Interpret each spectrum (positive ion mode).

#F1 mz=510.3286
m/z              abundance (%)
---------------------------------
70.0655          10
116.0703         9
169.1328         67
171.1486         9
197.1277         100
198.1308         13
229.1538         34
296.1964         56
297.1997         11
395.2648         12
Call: Likely formula C25H43N5O6 ([M+H]+, ion C25H44N5O6+). Likely class: Polypeptides. (p = 1.00). RT 3.1 min.
Peak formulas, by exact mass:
395.2648: C20H35N4O4+
296.1964: C15H26N3O3+
229.1538: C11H21N2O3+
197.1277: C10H17N2O2+
171.1486: C9H19N2O+
169.1328: C9H17N2O+
116.0703: C5H10NO2+
70.0655: C4H8N+
Possible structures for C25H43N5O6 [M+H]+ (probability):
CC(C)C(NC(=O)C1CCCN1)C(=O)NC(C(=O)NC(C(=O)N1CCCC1C(=O)O)C(C)C)C(C)C (in silico): 0.16
CC(C)C(N)C(=O)NC(C(=O)N1CCCC1C(=O)NC(C(=O)N1CCCC1C(=O)O)C(C)C)C(C)C: 0.08
CC(C)C(N)C(=O)NC(C(=O)NC(C(=O)N1CCCC1C(=O)N1CCCC1C(=O)O)C(C)C)C(C)C: 0.07
none of these: 0.69

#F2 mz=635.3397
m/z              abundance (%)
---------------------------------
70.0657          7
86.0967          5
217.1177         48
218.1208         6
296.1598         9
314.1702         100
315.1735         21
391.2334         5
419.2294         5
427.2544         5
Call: Likely formula C30H46N6O9 ([M+H]+, ion C30H47N6O9+). Likely class: Polypeptides. (p = 0.93). RT 3.2 min.
Peak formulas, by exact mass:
427.2544: C20H35N4O6+
314.1702: C14H24N3O5+
296.1598: C14H22N3O4+
217.1177: C9H17N2O4+
86.0967: C5H12N+
70.0657: C4H8N+
Possible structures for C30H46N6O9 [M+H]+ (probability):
CC(C)CC(NC(=O)C1CCCN1C(=O)C1CCC(=O)N1)C(=O)N1CCCC1C(=O)N1CCCC1C(=O)NC(C(=O)O)C(C)O (in silico): 0.13
CCC(C)C(NC(=O)C1CCCN1C(=O)C1CCC(=O)N1)C(=O)N1CCCC1C(=O)N1CCCC1C(=O)NC(C(=O)O)C(C)O (in silico): 0.03
none of these: 0.84

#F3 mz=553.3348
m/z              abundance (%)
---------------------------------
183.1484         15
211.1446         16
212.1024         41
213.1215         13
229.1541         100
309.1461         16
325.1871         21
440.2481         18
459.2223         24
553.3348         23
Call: Likely formula C26H44N6O7 ([M+H]+, ion C26H45N6O7+). (p = 0.97). RT 3.2 min.
Peak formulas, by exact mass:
553.3348: C26H45N6O7+ precursor
440.2481: C20H34N5O6+
325.1871: C15H25N4O4+
229.1541: C11H21N2O3+
213.1215: C8H15N5O2+•
212.1024: C9H14N3O3+
183.1484: C10H19N2O+

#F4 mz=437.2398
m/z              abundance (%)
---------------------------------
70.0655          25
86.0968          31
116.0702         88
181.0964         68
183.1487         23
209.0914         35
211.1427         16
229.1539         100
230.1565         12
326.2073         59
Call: Likely formula C21H32N4O6 ([M+H]+, ion C21H33N4O6+). Likely class: Polypeptides. (p = 0.98). RT 3.2 min.
Peak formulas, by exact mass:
326.2073: C16H28N3O4+
229.1539: C11H21N2O3+
211.1427: C11H19N2O2+
209.0914: C10H13N2O3+
183.1487: C10H19N2O+
181.0964: C9H13N2O2+
116.0702: C5H10NO2+
86.0968: C5H12N+
70.0655: C4H8N+
Possible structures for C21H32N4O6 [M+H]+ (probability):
CC(C)CC(NC(=O)C1CCCN1C(=O)C1CCC(=O)N1)C(=O)N1CCCC1C(=O)O (in silico): 0.08
CCC(C)C(NC(=O)C1CCCN1C(=O)C1CCCN1C(=O)C1CCC(=O)N1)C(=O)O (in silico): 0.04
none of these: 0.88

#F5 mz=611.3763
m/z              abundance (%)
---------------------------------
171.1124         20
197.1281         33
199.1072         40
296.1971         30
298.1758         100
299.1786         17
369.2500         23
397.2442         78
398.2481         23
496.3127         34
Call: Likely formula C29H50N6O8 ([M+H]+, ion C29H51N6O8+). Likely class: Polypeptides. (p = 0.92). RT 3.2 min.
Peak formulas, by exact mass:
496.3127: C24H42N5O6+
397.2442: C19H33N4O5+
298.1758: C14H24N3O4+
296.1971: C15H26N3O3+
199.1072: C9H15N2O3+
197.1281: C10H17N2O2+
171.1124: C8H15N2O2+
Possible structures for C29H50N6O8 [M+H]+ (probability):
CC(C)C(NC(=O)C(NC(=O)C1CCCN1C(=O)C(N)C(C)O)C(C)C)C(=O)NC(C(=O)N1CCCC1C(=O)O)C(C)C (in silico): 0.19
none of these: 0.81

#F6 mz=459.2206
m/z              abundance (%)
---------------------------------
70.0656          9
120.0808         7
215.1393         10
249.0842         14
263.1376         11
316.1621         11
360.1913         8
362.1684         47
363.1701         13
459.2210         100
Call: Likely formula C21H32N4O6 ([M+Na]+, ion C21H32N4NaO6+). (p = 0.94). RT 3.2 min.
Peak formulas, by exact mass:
459.2210: C21H32N4NaO6+ precursor
362.1684: C16H25N3NaO5+ loss of C5H7NO
360.1913: C19H26N3O4+ loss of C2H6NNaO2
316.1621: C15H23N3NaO3+
263.1376: C14H19N2O3+
249.0842: C10H14N2NaO4+
120.0808: C8H10N+
70.0656: C4H8N+
Possible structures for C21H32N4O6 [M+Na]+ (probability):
CC(C)CC(NC(=O)C1CCCN1C(=O)C1CCC(=O)N1)C(=O)N1CCCC1C(=O)O (in silico): 0.08
CCC(C)C(NC(=O)C1CCCN1C(=O)C1CCC(=O)N1)C(=O)N1CCCC1C(=O)O (in silico): 0.07
none of these: 0.85

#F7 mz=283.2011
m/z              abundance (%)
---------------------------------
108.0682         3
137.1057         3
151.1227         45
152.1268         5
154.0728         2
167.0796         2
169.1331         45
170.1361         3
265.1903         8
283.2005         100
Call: Level 4: C15H26N2O3 | [M+H]+. RT 3.3 min.
Peak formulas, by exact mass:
283.2005: C15H27N2O3+ precursor
265.1903: C15H25N2O2+ loss of H2O
169.1331: C9H17N2O+
151.1227: C9H15N2+

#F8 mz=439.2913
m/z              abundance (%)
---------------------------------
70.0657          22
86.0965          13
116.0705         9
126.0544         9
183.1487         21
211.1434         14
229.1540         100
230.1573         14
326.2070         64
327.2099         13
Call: Likely formula C22H38N4O5 ([M+H]+, ion C22H39N4O5+). Likely class: Polypeptides. (p = 0.96). RT 3.3 min.
Peak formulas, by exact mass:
326.2070: C16H28N3O4+
229.1540: C11H21N2O3+
211.1434: C11H19N2O2+
183.1487: C10H19N2O+
126.0544: C6H8NO2+
116.0705: C5H10NO2+
86.0965: C5H12N+
70.0657: C4H8N+
Possible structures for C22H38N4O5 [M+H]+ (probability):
CC(C)CC(N)C(=O)N1CCCC1C(=O)N1CCCC1C(=O)NC(CC(C)C)C(=O)O: 0.04
CCC(C)C(NC(=O)C1CCCN1C(=O)C1CCCN1C(=O)C(N)CC(C)C)C(=O)O (in silico): 0.04
CCC(C)C(N)C(=O)N1CCCC1C(=O)N1CCCC1C(=O)NC(C(=O)O)C(C)CC (in silico): 0.03
CCC(C)C(N)C(=O)N1CCCC1C(=O)N1CCCC1C(=O)NC(CC(C)C)C(=O)O (in silico): 0.03
none of these: 0.86

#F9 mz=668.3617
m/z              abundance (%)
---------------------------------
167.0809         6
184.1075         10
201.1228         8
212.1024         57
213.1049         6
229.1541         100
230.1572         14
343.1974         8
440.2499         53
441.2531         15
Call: Likely formula C30H49N7O10 ([M+H]+, ion C30H50N7O10+). Likely class: Peptidomimetics. (p = 1.00). RT 3.3 min.
Peak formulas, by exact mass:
343.1974: C15H27N4O5+
229.1541: C11H21N2O3+
212.1024: C9H14N3O3+
201.1228: C9H17N2O3+
184.1075: C8H14N3O2+
167.0809: C8H11N2O2+

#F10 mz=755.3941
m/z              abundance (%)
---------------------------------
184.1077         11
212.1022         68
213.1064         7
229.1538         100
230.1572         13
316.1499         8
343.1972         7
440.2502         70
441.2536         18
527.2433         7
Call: Likely formula C33H54N8O12 ([M+H]+, ion C33H55N8O12+). (p = 0.95). RT 3.3 min.
Peak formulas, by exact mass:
527.2433: C22H35N6O9+
440.2502: C20H34N5O6+
229.1538: C11H21N2O3+
212.1022: C9H14N3O3+
184.1077: C8H14N3O2+

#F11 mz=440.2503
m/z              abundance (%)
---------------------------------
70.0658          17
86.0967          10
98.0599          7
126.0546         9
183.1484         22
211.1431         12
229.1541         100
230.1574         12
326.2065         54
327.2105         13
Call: Likely formula C20H33N5O6 ([M+H]+, ion C20H34N5O6+). Likely class: Polypeptides. (p = 0.99). RT 3.3 min.
Peak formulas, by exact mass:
326.2065: C16H28N3O4+
229.1541: C11H21N2O3+
211.1431: C11H19N2O2+
183.1484: C10H19N2O+
126.0546: C6H8NO2+
98.0599: C5H8NO+
86.0967: C5H12N+
70.0658: C4H8N+
Possible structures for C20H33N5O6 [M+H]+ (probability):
CCC(C)C(NC(=O)C1CCCN1C(=O)C1CCCN1C(=O)C(N)CC(N)=O)C(=O)O (in silico): 0.08
CC(C)CC(NC(=O)C1CCCN1C(=O)C1CCCN1C(=O)C(N)CC(N)=O)C(=O)O (in silico): 0.06
none of these: 0.86

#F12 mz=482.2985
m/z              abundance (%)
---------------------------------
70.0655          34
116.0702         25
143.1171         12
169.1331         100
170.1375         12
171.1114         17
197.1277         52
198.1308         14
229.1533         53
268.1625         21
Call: Likely formula C23H39N5O6 ([M+H]+, ion C23H40N5O6+). Likely class: Polypeptides. (p = 0.95). RT 3.4 min.
Peak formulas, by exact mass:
229.1533: C11H21N2O3+
197.1277: C10H17N2O2+
169.1331: C9H17N2O+
143.1171: C7H15N2O+
116.0702: C5H10NO2+
70.0655: C4H8N+

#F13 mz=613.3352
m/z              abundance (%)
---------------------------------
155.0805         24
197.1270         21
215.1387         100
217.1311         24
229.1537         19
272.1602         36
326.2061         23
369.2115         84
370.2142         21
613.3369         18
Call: Likely formula C31H44N6O7 ([M+H]+, ion C31H45N6O7+). Likely class: Polypeptides. (p = 0.91). RT 3.4 min.
Peak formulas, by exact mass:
613.3369: C31H45N6O7+ precursor
369.2115: C17H29N4O5+
326.2061: C16H28N3O4+
272.1602: C12H22N3O4+
229.1537: C11H21N2O3+
215.1387: C10H19N2O3+
155.0805: C7H11N2O2+
Possible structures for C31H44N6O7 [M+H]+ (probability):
CC(C)C(NC(=O)C1CCCN1C(=O)CNC(=O)C1CCCN1C(=O)C(Cc1ccccc1)NC(=O)C1CCCN1)C(=O)O (in silico): 0.22
none of these: 0.78

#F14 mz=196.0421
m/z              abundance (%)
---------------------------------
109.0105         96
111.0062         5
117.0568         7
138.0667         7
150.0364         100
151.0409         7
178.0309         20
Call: Likely formula C9H9NO2S ([M+H]+, ion C9H10NO2S+). (p = 0.97). RT 3.4 min.
Peak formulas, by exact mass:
178.0309: C9H8NOS+ loss of H2O
150.0364: C8H8NS+ loss of CH2O2
109.0105: C6H5S+ loss of C3H5NO2
Possible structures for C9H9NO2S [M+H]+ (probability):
3-(2-hydroxyethyl)-1,3-benzothiazol-2-one, O=c1sc2ccccc2n1CCO: 0.11
none of these: 0.89

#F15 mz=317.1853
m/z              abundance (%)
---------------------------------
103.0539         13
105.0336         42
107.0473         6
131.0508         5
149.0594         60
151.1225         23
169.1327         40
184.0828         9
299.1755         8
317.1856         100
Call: Composition C18H25N2O3+; not identified further. (p = 0.97). RT 3.4 min.
Peak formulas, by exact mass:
317.1856: C18H25N2O3+ precursor
299.1755: C18H23N2O2+ loss of H2O
184.0828: C8H12N2O3+•
169.1327: C9H17N2O+
151.1225: C9H15N2+
149.0594: C9H9O2+
105.0336: C7H5O+
103.0539: C8H7+

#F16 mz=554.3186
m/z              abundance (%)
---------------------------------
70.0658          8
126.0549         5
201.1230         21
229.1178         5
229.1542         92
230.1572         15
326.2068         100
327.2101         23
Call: Likely formula C26H43N5O8 ([M+H]+, ion C26H44N5O8+). Likely class: Polypeptides. (p = 0.92). RT 3.4 min.
Peak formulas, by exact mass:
326.2068: C16H28N3O4+
229.1542: C11H21N2O3+
229.1178: C10H17N2O4+
201.1230: C9H17N2O3+
126.0549: C6H8NO2+
70.0658: C4H8N+
Possible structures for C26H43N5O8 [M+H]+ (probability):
CCC(C)C(NC(=O)C1CCCN1C(=O)C1CCCN1C(=O)C(NC(=O)C(N)CC(=O)O)C(C)CC)C(=O)O (in silico): 0.08
CCC(C)C(NC(=O)C(N)CC(=O)O)C(=O)N1CCCC1C(=O)N1CCCC1C(=O)NC(CC(C)C)C(=O)O (in silico): 0.03
none of these: 0.89

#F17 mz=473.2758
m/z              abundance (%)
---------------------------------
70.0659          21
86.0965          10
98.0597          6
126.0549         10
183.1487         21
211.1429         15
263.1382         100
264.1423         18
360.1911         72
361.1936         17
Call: Likely formula C25H36N4O5 ([M+H]+, ion C25H37N4O5+). Likely class: Polypeptides. (p = 1.00). RT 3.5 min.
Peak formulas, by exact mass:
360.1911: C19H26N3O4+
263.1382: C14H19N2O3+
211.1429: C11H19N2O2+
183.1487: C10H19N2O+
126.0549: C6H8NO2+
98.0597: C5H8NO+
86.0965: C5H12N+
70.0659: C4H8N+
Possible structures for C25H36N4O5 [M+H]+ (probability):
CCC(C)C(N)C(=O)N1CCCC1C(=O)N1CCCC1C(=O)NC(Cc1ccccc1)C(=O)O (in silico): 0.06
CC(C)CC(N)C(=O)N1CCCC1C(=O)N1CCCC1C(=O)NC(Cc1ccccc1)C(=O)O (in silico): 0.05
none of these: 0.89

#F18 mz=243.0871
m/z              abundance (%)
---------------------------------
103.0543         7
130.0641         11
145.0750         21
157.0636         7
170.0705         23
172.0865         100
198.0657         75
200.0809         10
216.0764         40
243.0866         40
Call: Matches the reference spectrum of lumichrome. Formula C12H10N4O2, ion [M+H]+, structure Cc1cc2nc3[nH]c(=O)[nH]c(=O)c3nc2cc1C. RT 3.5 min.
Peak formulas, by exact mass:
243.0866: C12H11N4O2+ precursor
216.0764: C11H10N3O2+ loss of HCN
200.0809: C11H10N3O+ loss of HNCO
198.0657: C11H8N3O+ loss of CH3NO
172.0865: C10H10N3+ loss of C2HNO2
170.0705: C10H8N3+ loss of C2H3NO2
145.0750: C9H9N2+ loss of C3H2N2O2
130.0641: C9H8N+
103.0543: C8H7+

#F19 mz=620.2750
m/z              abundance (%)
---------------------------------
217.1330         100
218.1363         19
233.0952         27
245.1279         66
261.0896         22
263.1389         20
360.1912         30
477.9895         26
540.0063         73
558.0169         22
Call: Likely formula C29H41N5O8S ([M+H]+, ion C29H42N5O8S+). Likely class: Polypeptides. (p = 0.97). RT 3.6 min.
Peak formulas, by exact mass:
263.1389: C14H19N2O3+
245.1279: C14H17N2O2+
217.1330: C13H17N2O+
Possible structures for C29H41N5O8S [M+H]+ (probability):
CSCCC(NC(=O)C(N)CCC(=O)O)C(=O)N1CCCC1C(=O)NC(Cc1ccccc1)C(=O)N1CCCC1C(=O)O (in silico): 0.23
none of these: 0.77

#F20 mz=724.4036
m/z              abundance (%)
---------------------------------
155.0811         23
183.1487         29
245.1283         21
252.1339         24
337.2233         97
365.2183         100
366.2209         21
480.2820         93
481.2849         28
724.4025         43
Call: Likely formula C37H53N7O8 ([M+H]+, ion C37H54N7O8+). Likely class: Polypeptides. (p = 0.99). RT 3.7 min.
Peak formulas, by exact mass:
724.4025: C37H54N7O8+ precursor
365.2183: C18H29N4O4+
337.2233: C17H29N4O3+
252.1339: C12H18N3O3+
245.1283: C14H17N2O2+
183.1487: C10H19N2O+
155.0811: C7H11N2O2+
Possible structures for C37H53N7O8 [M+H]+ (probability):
CCC(C)C(NC(=O)C1CCCN1C(=O)CNC(=O)C1CCCN1C(=O)C(Cc1ccccc1)NC(=O)C1CCCN1)C(=O)N1CCCC1C(=O)O (in silico): 0.15
CC(C)CC(NC(=O)C1CCCN1C(=O)CNC(=O)C1CCCN1C(=O)C(Cc1ccccc1)NC(=O)C1CCCN1)C(=O)N1CCCC1C(=O)O (in silico): 0.03
none of these: 0.82

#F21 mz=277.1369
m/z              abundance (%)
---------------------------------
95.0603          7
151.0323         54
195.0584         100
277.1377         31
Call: Likely formula C15H20N2OS ([M+H]+, ion C15H21N2OS+). (p = 0.73). RT 3.7 min.
Peak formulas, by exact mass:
277.1377: C15H21N2OS+ precursor
195.0584: C9H11N2OS+ loss of C6H10
151.0323: C7H7N2S+
95.0603: C5H7N2+
Possible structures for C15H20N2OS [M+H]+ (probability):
2-(2-cyclohexylsulfanylbenzimidazol-1-yl)ethanol, OCCn1c(SC2CCCCC2)nc2ccccc21: 0.36
none of these: 0.64

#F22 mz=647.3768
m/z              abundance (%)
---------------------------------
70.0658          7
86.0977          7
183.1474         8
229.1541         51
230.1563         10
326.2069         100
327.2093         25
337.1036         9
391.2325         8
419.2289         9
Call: Likely formula C32H50N6O8 ([M+H]+, ion C32H51N6O8+). (p = 0.99). RT 4.0 min.
Peak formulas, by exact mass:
419.2289: C21H31N4O5+
326.2069: C16H28N3O4+
229.1541: C11H21N2O3+
70.0658: C4H8N+

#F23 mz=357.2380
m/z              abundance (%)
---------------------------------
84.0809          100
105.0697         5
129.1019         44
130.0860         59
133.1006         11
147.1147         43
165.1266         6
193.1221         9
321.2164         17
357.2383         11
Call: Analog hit: FA 12:2 amide of lysine | [M+H]+ | delta +31.9898 | +O2. Likely C18H32N2O5, observed as [M+H]+. Likely change: two more oxygens. The link is tentative. RT 4.1 min.
Peak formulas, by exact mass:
357.2383: C18H33N2O5+ precursor
321.2164: C18H29N2O3+ loss of 2 H2O
193.1221: C12H17O2+
133.1006: C10H13+
130.0860: C6H12NO2+
129.1019: C6H13N2O+
105.0697: C8H9+
84.0809: C5H10N+

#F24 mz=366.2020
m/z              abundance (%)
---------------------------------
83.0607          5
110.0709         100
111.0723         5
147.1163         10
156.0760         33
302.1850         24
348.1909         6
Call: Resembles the [M+H]+ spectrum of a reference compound (CCCCCCCCCC(=O)N=C(Cc1c[nH]cn1)C(=O)O, m/z 308.1969); the precursor differs by +C2H2O2. Likely C18H27N3O5, observed as [M+H]+. The scaffold is a hypothesis. RT 4.1 min.
Peak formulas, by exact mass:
348.1909: C18H26N3O4+ loss of H2O
156.0760: C6H10N3O2+
110.0709: C5H8N3+
83.0607: C4H7N2+

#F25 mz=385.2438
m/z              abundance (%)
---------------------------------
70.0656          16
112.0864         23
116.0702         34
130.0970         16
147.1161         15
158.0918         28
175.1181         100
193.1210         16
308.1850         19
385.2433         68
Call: Likely formula C18H32N4O5 ([M+H]+, ion C18H33N4O5+). Likely class: Carboxylic acids and derivatives. (p = 0.98). RT 4.2 min.
Peak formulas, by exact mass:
385.2433: C18H33N4O5+ precursor
308.1850: C17H26NO4+ loss of CH7N3O
193.1210: C12H17O2+
175.1181: C6H15N4O2+
158.0918: C6H12N3O2+
147.1161: C11H15+
130.0970: C5H12N3O+
116.0702: C5H10NO2+
112.0864: C5H10N3+
70.0656: C4H8N+

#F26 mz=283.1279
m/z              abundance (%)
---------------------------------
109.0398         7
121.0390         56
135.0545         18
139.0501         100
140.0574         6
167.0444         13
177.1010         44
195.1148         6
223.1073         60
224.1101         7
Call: Likely formula C13H18N2O5 ([M+H]+, ion C13H19N2O5+). (p = 0.98). RT 4.2 min.
Peak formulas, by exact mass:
223.1073: C11H15N2O3+ loss of C2H4O2
177.1010: C10H13N2O+
167.0444: C7H7N2O3+
139.0501: C6H7N2O2+
135.0545: C7H7N2O+
121.0390: C6H5N2O+
109.0398: C5H5N2O+

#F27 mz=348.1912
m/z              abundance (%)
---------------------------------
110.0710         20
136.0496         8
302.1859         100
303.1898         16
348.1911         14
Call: Ion formula probably C18H26N3O4+. (p = 0.72). RT 4.3 min.
Peak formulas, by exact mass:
348.1911: C18H26N3O4+ precursor
302.1859: C17H24N3O2+ loss of CH2O2
136.0496: C6H6N3O+
110.0710: C5H8N3+

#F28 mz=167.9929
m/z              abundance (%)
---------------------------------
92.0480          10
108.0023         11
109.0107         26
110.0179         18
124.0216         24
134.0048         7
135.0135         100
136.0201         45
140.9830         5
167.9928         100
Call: [M+H]+ of 2-Mercaptobenzothiazole (C7H5NS2); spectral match. S=c1[nH]c2ccccc2s1. Class: Organoheterocyclic compounds / Benzothiazoles. RT 4.3 min.
Peak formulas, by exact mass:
167.9928: C7H6NS2+ precursor
140.9830: C6H5S2+ loss of HCN
135.0135: C7H5NS+•
134.0048: C7H4NS+ loss of H2S
124.0216: C6H6NS+ loss of CS
110.0179: C6H6S+•
109.0107: C6H5S+ loss of CHNS
108.0023: C6H4S+•

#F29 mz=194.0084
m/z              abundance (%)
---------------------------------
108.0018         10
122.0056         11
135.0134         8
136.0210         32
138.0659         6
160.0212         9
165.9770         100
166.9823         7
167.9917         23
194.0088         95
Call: Composition C9H8NS2+; not identified further. Likely class: Benzothiazoles. (p = 0.99). RT 4.3 min.
Peak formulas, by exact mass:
194.0088: C9H8NS2+ precursor
165.9770: C7H4NS2+ loss of C2H4
160.0212: C9H6NS+ loss of H2S
136.0210: C7H6NS+ loss of C2H2S
122.0056: C6H4NS+ loss of C3H4S
108.0018: C6H4S+•
Possible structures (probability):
2-(1,3-benzothiazol-2-ylsulfanyl)ethanol, OCCSc1nc2ccccc2s1 as [M+H-H2O]+: 0.30
2-ethenylsulfanyl-1,3-benzothiazole, C=CSc1nc2ccccc2s1 as [M+H]+: 0.28
none of these: 0.42

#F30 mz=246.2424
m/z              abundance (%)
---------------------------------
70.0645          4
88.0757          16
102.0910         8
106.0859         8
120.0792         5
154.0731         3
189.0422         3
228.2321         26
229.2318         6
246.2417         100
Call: Composition C14H32NO2+; not identified further. (p = 1.00). RT 4.5 min.
Peak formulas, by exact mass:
246.2417: C14H32NO2+ precursor
228.2321: C14H30NO+ loss of H2O

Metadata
Source: Homo sapiens
Mass spectrometer: maXis
Run details: material: milk feed; clinical group: preterm infant; method: C18 RP-UHPLC, positive mode, Bruker maXis
Title: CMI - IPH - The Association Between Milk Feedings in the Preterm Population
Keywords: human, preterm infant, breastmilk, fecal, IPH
